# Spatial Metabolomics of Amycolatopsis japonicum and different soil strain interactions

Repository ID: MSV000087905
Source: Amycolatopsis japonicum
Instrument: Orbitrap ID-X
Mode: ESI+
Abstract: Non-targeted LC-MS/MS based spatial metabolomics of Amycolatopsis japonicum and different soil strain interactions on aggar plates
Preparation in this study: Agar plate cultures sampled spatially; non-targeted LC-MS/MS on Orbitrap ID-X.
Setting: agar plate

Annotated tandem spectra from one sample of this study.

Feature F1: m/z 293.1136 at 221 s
70.0647 = 3
72.0442 = 3
81.0690 = 2
84.0805 = 6 C5H10N+
86.0963 = 3
91.0541 = 3
99.0074 = 2
100.0390 = 34 C4H6NO2+ (C10H11NO3 lost)
114.0548 = 17 C5H8NO2+ (C9H9NO3 lost)
132.0658 = 3
134.0962 = 21 C9H12N+ (C5H5NO5 lost)
142.0498 = 12 C6H8NO3+ (C8H9NO2 lost)
148.0992 = 5
160.0603 = 31 C6H10NO4+ (C8H7NO lost)
161.0706 = 12 C9H9N2O+ (C5H8O4 lost)
163.0879 = 3
175.0866 = 33 C10H11N2O+ (C4H6O4 lost)
176.0945 = 100 C10H12N2O+•
177.1024 = 12 C10H13N2O+ (C4H4O4 lost)
189.1023 = 4 C11H13N2O+ (C3H4O4 lost)
190.1091 = 3
203.1179 = 6 C12H15N2O+ (C2H2O4 lost)
205.0976 = 6 C11H13N2O2+ (C3H4O3 lost)
205.1334 = 3
221.1280 = 4
233.0929 = 2
247.1076 = 3
293.1138 = 22 C14H17N2O5+ precursor
ID: Tentative composition C14H17N2O5+.

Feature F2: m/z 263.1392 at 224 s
56.0494 = 40 C3H6N+
61.0106 = 7
70.0650 = 18 C4H8N+ (C10H11NO3 lost)
74.0599 = 23 C3H8NO+ (C11H11NO2 lost)
84.0444 = 7 C4H6NO+ (C10H13NO2 lost)
86.0963 = 20 C5H12N+ (C9H7NO3 lost)
87.0556 = 6 C3H7N2O+ (C11H12O2 lost)
91.0543 = 21 C7H7+ (C7H12N2O3 lost)
98.0473 = 6
104.0528 = 9
115.0866 = 26 C5H11N2O+ (C9H8O2 lost)
116.0703 = 11 C5H10NO2+ (C9H9NO lost)
120.0808 = 54 C8H10N+ (C6H9NO3 lost)
127.0503 = 5 C5H7N2O2+ (C9H12O lost)
130.0652 = 8 C9H8N+ (C5H11NO3 lost)
131.0496 = 10 C9H7O+ (C5H12N2O2 lost)
134.0966 = 100 C9H12N+ (C5H7NO3 lost)
141.0663 = 4 C6H9N2O2+ (C8H10O lost)
144.0810 = 15 C10H10N+ (C4H9NO3 lost)
146.0969 = 4 C10H12N+ (C4H7NO3 lost)
160.0759 = 6 C10H10NO+ (C4H9NO2 lost)
172.0844 = 8
189.1024 = 22 C11H13N2O+ (C3H6O2 lost)
200.1071 = 5 C13H14NO+ (CH5NO2 lost)
217.0970 = 5 C12H13N2O2+ (C2H6O lost)
217.1345 = 6
245.1292 = 47 C14H17N2O2+ (H2O lost)
263.1395 = 7 C14H19N2O3+ precursor
ID: Ion formula C14H19N2O3+; adduct and structure open. Class: Carboxylic acids and derivatives. May be an in-source fragment.

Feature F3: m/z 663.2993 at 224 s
84.0442 = 34 C4H6NO+
102.0548 = 49 C4H8NO2+
130.0499 = 9 C5H8NO3+
140.0706 = 11 C7H10NO2+
159.0916 = 22 C10H11N2+
167.0815 = 11 C8H11N2O2+
183.1129 = 88 C9H15N2O2+
185.0920 = 25 C8H13N2O3+
188.0706 = 100 C11H10NO2+
195.0768 = 7 C9H11N2O3+
201.1233 = 92 C9H17N2O3+
203.1025 = 9 C8H15N2O4+
205.0971 = 77 C11H13N2O2+
211.1077 = 32 C10H15N2O3+
213.0871 = 31 C9H13N2O4+
229.1185 = 33 C10H17N2O4+
231.0981 = 28
245.0921 = 13 C13H13N2O3+
288.1340 = 10 C15H18N3O3+
306.1451 = 90 C15H20N3O4+
340.1505 = 21 C15H22N3O6+
358.1609 = 29 C15H24N3O7+
399.1672 = 18
417.1783 = 13
423.1880 = 7 C19H27N4O7+
435.1895 = 9
441.1988 = 23 C19H29N4O8+
459.2083 = 21 C19H31N4O9+
ID: C30H43N6O11+; most likely C30H42N6O11 as [M+H]+. No structure assigned. Class: Polypeptides.
Possible structures for C30H42N6O11 [M+H]+ (probability): 19% CC(C)C(NC(=O)C(N)CCC(=O)O)C(=O)NC(CCC(=O)O)C(=O)NC(C(=O)NC(Cc1c[nH]c2ccccc12)C(=O)O)C(C)O (in silico); 81% something else

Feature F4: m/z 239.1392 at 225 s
55.0541 = 4 C4H7+ (C8H12N2O3 lost)
67.0540 = 8 C5H7+ (C7H12N2O3 lost)
69.0330 = 7 C4H5O+ (C8H14N2O2 lost)
79.0543 = 4 C6H7+ (C6H12N2O3 lost)
81.0695 = 17 C6H9+ (C6H10N2O3 lost)
83.0123 = 11 C4H3O2+ (C8H16N2O lost)
89.0593 = 6
93.0698 = 5 C7H9+ (C5H10N2O3 lost)
94.0285 = 4 C5H4NO+ (C7H15NO2 lost)
95.0852 = 45 C7H11+ (C5H8N2O3 lost)
98.0961 = 19 C6H12N+ (C6H7NO3 lost)
109.1010 = 4 C8H13+ (C4H6N2O3 lost)
111.0439 = 4
123.0803 = 5 C8H11O+ (C4H8N2O2 lost)
125.0233 = 6 C6H5O3+ (C6H14N2 lost)
137.0710 = 17 C7H9N2O+ (C5H10O2 lost)
137.0961 = 6 C9H13O+ (C3H6N2O2 lost)
138.0785 = 5
153.0546 = 6 C8H9O3+ (C4H10N2 lost)
153.9713 = 6
165.0664 = 8 C8H9N2O2+ (C4H10O lost)
165.0904 = 5 C10H13O2+ (C2H6N2O lost)
167.1182 = 12 C9H15N2O+ (C3H4O2 lost)
193.0972 = 4
193.1336 = 100 C11H17N2O+ (CH2O2 lost)
211.1082 = 16 C10H15N2O3+ (C2H4 lost)
221.1289 = 94 C12H17N2O2+ (H2O lost)
239.1378 = 12 C12H19N2O3+ precursor
ID: C12H19N2O3+; most likely C12H18N2O3 as [M+H]+. No structure assigned.

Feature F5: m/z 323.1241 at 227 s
63.9319 = 3
70.0284 = 12 C3H4NO+
70.0650 = 7 C4H8N+
70.9555 = 3
84.0441 = 15 C4H6NO+
88.0391 = 10 C3H6NO2+
120.0807 = 100 C8H10N+
130.0495 = 6 C5H8NO3+ (C10H11NO3 lost)
158.0460 = 4
166.0863 = 18 C9H12NO2+ (C6H7NO4 lost)
ID: C15H19N2O6+; most likely C15H18N2O6 as [M+H]+. No structure assigned. Class: Carboxylic acids and derivatives.
Possible structures for C15H18N2O6 [M+H]+ (probability): 21% CC(=O)NC(CC(=O)O)C(=O)NC(Cc1ccccc1)C(=O)O (in silico); 79% something else

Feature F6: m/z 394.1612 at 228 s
70.0650 = 3
72.0806 = 7 C4H10N+
84.0443 = 10 C4H6NO+
86.0962 = 3
100.0392 = 3
102.0550 = 9 C4H8NO2+
118.0862 = 4
120.0808 = 100 C8H10N+
130.0500 = 2
134.0966 = 4
136.0756 = 4 C8H10NO+
166.0864 = 13 C9H12NO2+
183.1133 = 11 C9H15N2O2+
186.0916 = 18 C12H12NO+
229.1191 = 10 C10H17N2O4+ (C8H7NO3 lost)
232.0975 = 3
249.1240 = 21 C13H17N2O3+ (C5H7NO4 lost)
277.1194 = 7
295.1291 = 2
ID: C18H24N3O7+; most likely C18H23N3O7 as [M+H]+. No structure assigned.

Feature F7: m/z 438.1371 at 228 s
70.0650 = 3
84.0444 = 24 C4H6NO+
86.0600 = 6 C4H8NO+
86.0964 = 2
102.0550 = 21 C4H8NO2+
104.0528 = 100 C4H10NS+
114.0549 = 3
122.0601 = 23 C7H8NO+
130.0500 = 31 C5H8NO3+
131.0163 = 6 C5H7O2S+
133.0319 = 52 C5H9O2S+
150.0584 = 97 C5H12NO2S+
159.0588 = 11 C6H11N2OS+
160.0429 = 8 C6H10NO2S+
168.0658 = 43 C8H10NO3+
170.0637 = 9 C8H12NOS+
195.0766 = 9 C9H11N2O3+
198.0585 = 3
216.0693 = 55 C9H14NO3S+
241.0823 = 5
243.0800 = 3
261.0907 = 7 C10H17N2O4S+ (C6H11NO3S lost)
262.0746 = 35 C10H16NO5S+ (C6H12N2O2S lost)
271.0752 = 33 C11H15N2O4S+ (C5H13NO3S lost)
279.1015 = 40 C10H19N2O5S+ (C6H9NO2S lost)
289.0865 = 5
344.1273 = 4
420.1265 = 10 C16H26N3O6S2+ (H2O lost)
ID: C16H28N3O7S2+; most likely C16H27N3O7S2 as [M+H]+. No structure assigned. Class: Carboxylic acids and derivatives.
Possible structures for C16H27N3O7S2 [M+H]+ (probability): 18% CSCCC(NC(=O)CCC(NC(=O)C(CCSC)NC=O)C(=O)O)C(=O)O (in silico); 82% something else

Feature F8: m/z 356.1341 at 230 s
69.0697 = 4 C5H9+
70.0650 = 4 C4H8N+
71.0488 = 5 C4H7O+
82.0649 = 4 C5H8N+
84.0441 = 37 C4H6NO+
86.0961 = 100 C5H12N+
97.0283 = 6 C5H5O2+
102.0546 = 7 C4H8NO2+
110.0596 = 5 C6H8NO+
113.0595 = 10 C6H9O2+
128.0705 = 4
130.0498 = 16 C5H8NO3+
132.1017 = 28 C6H14NO2+
138.0552 = 4 C7H8NO2+
139.0392 = 5 C7H7O3+
148.0604 = 4
155.0698 = 6 C8H11O3+
156.0653 = 33 C7H10NO3+
174.0760 = 8 C7H12NO4+ (C9H10O4 lost)
194.0806 = 3
197.1284 = 17
199.0599 = 9 C9H11O5+ (C7H11NO3 lost)
208.0969 = 4
209.0810 = 84 C11H13O4+ (C5H9NO4 lost)
222.0771 = 3
292.1184 = 4
310.1295 = 6 C15H20NO6+ (CH2O2 lost)
356.1345 = 5 C16H22NO8+ precursor
ID: Ion formula C16H22NO8+; adduct and structure open. Class: Carboxylic acids and derivatives.

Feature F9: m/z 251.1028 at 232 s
60.0442 = 14 C2H6NO+ (C10H9NO3 lost)
70.0285 = 21 C3H4NO+ (C9H11NO3 lost)
74.0235 = 2 C2H4NO2+ (C10H11NO2 lost)
88.0391 = 69 C3H6NO2+ (C9H9NO2 lost)
94.0650 = 64 C6H8N+ (piece *c1ccccc1N)
99.0075 = 11 C4H3O3+ (C8H12N2O lost)
104.0492 = 4 C7H6N+ (C5H9NO4 lost)
110.0715 = 5
116.0340 = 2 C4H6NO3+ (piece *C(NC(C)=O)C(=O)O)
118.0645 = 3
120.0445 = 16 C7H6NO+ (piece *C(=O)c1ccccc1N)
132.0445 = 6 C8H6NO+ (C4H9NO3 lost)
136.0759 = 9 C8H10NO+ (piece *CC(=O)c1ccccc1N)
137.1072 = 8
142.8722 = 2
146.0601 = 100 C9H8NO+ (C3H7NO3 lost)
150.0553 = 9 C8H8NO2+ (C4H7NO2 lost)
157.9729 = 2
158.0440 = 5 C6H8NO4+ (piece *C(=O)CC(NC(C)=O)C(=O)O)
174.0551 = 29 C10H8NO2+ (C2H7NO2 lost)
192.0659 = 6 C10H10NO3+ (piece *C(CC(=O)c1ccccc1N)C(=O)O)
ID: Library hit: CC(=O)NC(CC(=O)c1ccccc1N)C(=O)O; C12H14N2O4; [M+H]+. Stereochemistry is not determined.

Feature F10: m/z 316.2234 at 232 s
69.0696 = 7 C5H9+
86.0962 = 100 C5H12N+
132.1018 = 10 C6H14NO2+ (C9H16N2O2 lost)
157.1336 = 20 C8H17N2O+ (C7H13NO3 lost)
185.1286 = 5 C9H17N2O2+ (C6H13NO2 lost)
203.1393 = 6 C9H19N2O3+ (C6H11NO lost)
ID: C15H30N3O4+; most likely C15H29N3O4 as [M+H]+. No structure assigned.
Possible structures for C15H29N3O4 [M+H]+ (probability): 13% Leu-Ala-Leu, CC(C)CC(N)C(=O)NC(C)C(=O)NC(CC(C)C)C(=O)O; 87% something else

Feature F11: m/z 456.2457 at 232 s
70.0649 = 10 C4H8N+
72.0805 = 100 C4H10N+
84.0442 = 14 C4H6NO+
84.0805 = 4
86.0961 = 27 C5H12N+
130.0660 = 2
132.1015 = 6 C6H14NO2+
181.0614 = 4 C8H9N2O3+
209.0555 = 5 C9H9N2O4+
226.0828 = 14 C9H12N3O4+
231.1707 = 8 C11H23N2O3+
280.1300 = 15
297.1563 = 14 C13H21N4O4+ (C7H13NO3 lost)
325.1524 = 5
ID: Ion formula C20H34N5O7+; adduct and structure open.

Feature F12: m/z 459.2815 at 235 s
70.0650 = 13 C4H8N+
72.0806 = 100 C4H10N+
84.0445 = 6 C4H6NO+
84.0809 = 4 C5H10N+
86.0963 = 18 C5H12N+
91.9902 = 3
102.0548 = 3
132.1021 = 12 C6H14NO2+
171.1496 = 47 C9H19N2O+
183.1135 = 10 C9H15N2O2+
197.1288 = 21 C10H17N2O2+
197.2507 = 3
199.1440 = 22 C10H19N2O2+
201.1238 = 41 C9H17N2O3+
213.1230 = 5 C10H17N2O3+
229.1191 = 30 C10H17N2O4+
231.1712 = 17
243.1346 = 50 C11H19N2O4+
261.1469 = 6
328.1895 = 5 C20H26NO3+ (CH13N3O4 lost)
364.2648 = 4
ID: C21H39N4O7+; most likely C21H38N4O7 as [M+H]+. No structure assigned.
Possible structures for C21H38N4O7 [M+H]+ (probability): 13% CC(C)CC(NC(=O)C(CCC(=O)O)NC(=O)C(NC(=O)C(N)C(C)C)C(C)C)C(=O)O (in silico); 3% CCC(C)C(NC(=O)C(CCC(=O)O)NC(=O)C(NC(=O)C(N)C(C)C)C(C)C)C(=O)O (in silico); 84% something else
